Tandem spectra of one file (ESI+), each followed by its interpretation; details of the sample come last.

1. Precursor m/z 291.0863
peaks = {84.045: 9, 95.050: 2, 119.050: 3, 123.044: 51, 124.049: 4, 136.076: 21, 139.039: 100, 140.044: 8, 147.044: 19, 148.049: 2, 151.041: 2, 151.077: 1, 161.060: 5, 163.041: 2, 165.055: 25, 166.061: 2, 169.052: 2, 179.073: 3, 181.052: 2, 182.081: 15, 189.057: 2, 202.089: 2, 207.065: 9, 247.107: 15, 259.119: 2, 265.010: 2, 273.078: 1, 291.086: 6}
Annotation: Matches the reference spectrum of epicatechin. Formula C15H14O6, ion [M+H]+, structure Oc1cc(O)c2c(c1)OC(c1ccc(O)c(O)c1)C(O)C2. Could also be 3`,4,4`,5,7-Pentahydroxyflavan (Oc1cc(O)c2c(c1)OC(c1ccc(O)c(O)c1)CC2O). Compound class: Phenylpropanoids and polyketides > Flavonoids. RT 1.2 min.
Peak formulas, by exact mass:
- 119.050 C8H7O+ loss of C7H8O5
- 123.044 C7H7O2+ loss of C8H8O4
- 139.039 C7H7O3+ loss of C8H8O3
- 147.044 C9H7O2+ loss of C6H8O4
- 161.060 C10H9O2+ loss of C5H6O4
- 165.055 C9H9O3+ loss of C6H6O3
- 207.065 C11H11O4+ loss of C4H4O2
- 291.086 C15H15O6+ (precursor)

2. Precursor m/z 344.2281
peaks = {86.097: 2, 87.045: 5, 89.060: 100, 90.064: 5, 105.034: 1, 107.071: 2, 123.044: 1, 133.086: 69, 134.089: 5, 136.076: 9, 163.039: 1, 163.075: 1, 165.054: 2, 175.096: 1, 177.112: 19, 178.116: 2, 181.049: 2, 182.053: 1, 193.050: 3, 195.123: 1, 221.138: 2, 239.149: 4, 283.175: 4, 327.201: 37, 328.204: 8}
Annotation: [M+NH4]+ of C14H30O8: heptaethylene glycol, OCCOCCOCCOCCOCCOCCOCCO. Likely class: Organooxygen compounds. (p = 0.96). RT 1.2 min.
Peak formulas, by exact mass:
- 87.045 C4H7O2+
- 89.060 C4H9O2+
- 177.112 C8H17O4+ loss of C6H17NO4
- 283.175 C12H27O7+ loss of C2H7NO
- 327.201 C14H31O8+ loss of NH3
Possible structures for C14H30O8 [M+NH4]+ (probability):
- heptaethylene glycol, OCCOCCOCCOCCOCCOCCOCCO 0.96
- not listed 0.04

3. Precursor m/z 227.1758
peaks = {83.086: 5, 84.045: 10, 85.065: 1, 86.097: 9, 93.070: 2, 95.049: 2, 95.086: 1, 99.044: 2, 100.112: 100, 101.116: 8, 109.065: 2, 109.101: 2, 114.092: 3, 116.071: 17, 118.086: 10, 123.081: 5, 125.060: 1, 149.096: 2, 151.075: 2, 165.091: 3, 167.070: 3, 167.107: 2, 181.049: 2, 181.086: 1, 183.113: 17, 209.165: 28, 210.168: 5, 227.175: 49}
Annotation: The ion is C12H23N2O2+. (p = 0.98). RT 1.2 min.
Peak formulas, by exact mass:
- 83.086 C6H11+ loss of C6H12N2O2
- 84.045 C4H6NO+ loss of C8H17NO
- 86.097 C5H12N+ loss of C7H11NO2
- 100.112 C6H14N+ loss of C6H9NO2
- 116.071 C5H10NO2+ loss of C7H13N
- 118.086 C5H12NO2+ loss of C7H11N
- 123.081 C8H11O+ loss of C4H12N2O
- 183.113 C9H15N2O2+ loss of C3H8
- 209.165 C12H21N2O+ loss of H2O
- 227.175 C12H23N2O2+ (precursor)

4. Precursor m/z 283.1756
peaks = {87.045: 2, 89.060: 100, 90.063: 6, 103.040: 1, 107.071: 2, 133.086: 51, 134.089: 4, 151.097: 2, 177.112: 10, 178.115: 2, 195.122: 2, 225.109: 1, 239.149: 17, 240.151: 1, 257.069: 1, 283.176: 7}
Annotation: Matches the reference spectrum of Hexaethylene glycol. Formula C12H26O7, ion [M+H]+, structure OCCOCCOCCOCCOCCOCCO. Isomers are not excluded. Class: Organooxygen compounds. RT 1.2 min.
Peak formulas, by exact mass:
- 87.045 C4H7O2+ loss of C8H20O5
- 89.060 C4H9O2+ loss of C8H18O5
- 151.097 C6H15O4+ loss of C6H12O3
- 177.112 C8H17O4+ loss of C4H10O3
- 195.122 C8H19O5+ loss of C4H8O2
- 239.149 C10H23O6+ loss of C2H4O
- 283.176 C12H27O7+ (precursor)

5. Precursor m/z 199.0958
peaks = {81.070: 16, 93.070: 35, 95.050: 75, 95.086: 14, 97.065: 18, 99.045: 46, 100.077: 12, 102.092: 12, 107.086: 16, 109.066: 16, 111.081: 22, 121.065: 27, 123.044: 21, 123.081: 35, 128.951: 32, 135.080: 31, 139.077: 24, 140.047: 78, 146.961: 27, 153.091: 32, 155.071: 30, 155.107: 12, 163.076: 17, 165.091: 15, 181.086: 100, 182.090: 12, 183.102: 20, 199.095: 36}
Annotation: Ion C10H15O4+, likely [M+H]+ of C10H14O4; structure open. (p = 0.93). RT 1.2 min.
Peak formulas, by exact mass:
- 81.070 C6H9+ loss of C4H6O4
- 93.070 C7H9+ loss of C3H6O4
- 95.050 C6H7O+ loss of C4H8O3
- 95.086 C7H11+ loss of C3H4O4
- 97.065 C6H9O+ loss of C4H6O3
- 99.045 C5H7O2+ loss of C5H8O2
- 107.086 C8H11+ loss of C2H4O4
- 111.081 C7H11O+ loss of C3H4O3
- 121.065 C8H9O+ loss of C2H6O3
- 123.044 C7H7O2+ loss of C3H8O2
- 123.081 C8H11O+ loss of C2H4O3
- 135.080 C9H11O+ loss of CH2O2 + H2O
- 140.047 C7H8O3+•
- 153.091 C9H13O2+ loss of CH2O2
- 155.071 C8H11O3+ loss of C2H4O
- 155.107 C9H15O2+ loss of CO2
- 163.076 C10H11O2+ loss of 2 H2O
- 181.086 C10H13O3+ loss of H2O
- 199.095 C10H15O4+ (precursor)

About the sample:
Organism: Homo sapiens
Instrument: Q Exactive
Preparation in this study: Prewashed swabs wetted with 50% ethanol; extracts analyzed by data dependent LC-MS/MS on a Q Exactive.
Extract: 50% ethanol swab
Material: skin and surface swab
Data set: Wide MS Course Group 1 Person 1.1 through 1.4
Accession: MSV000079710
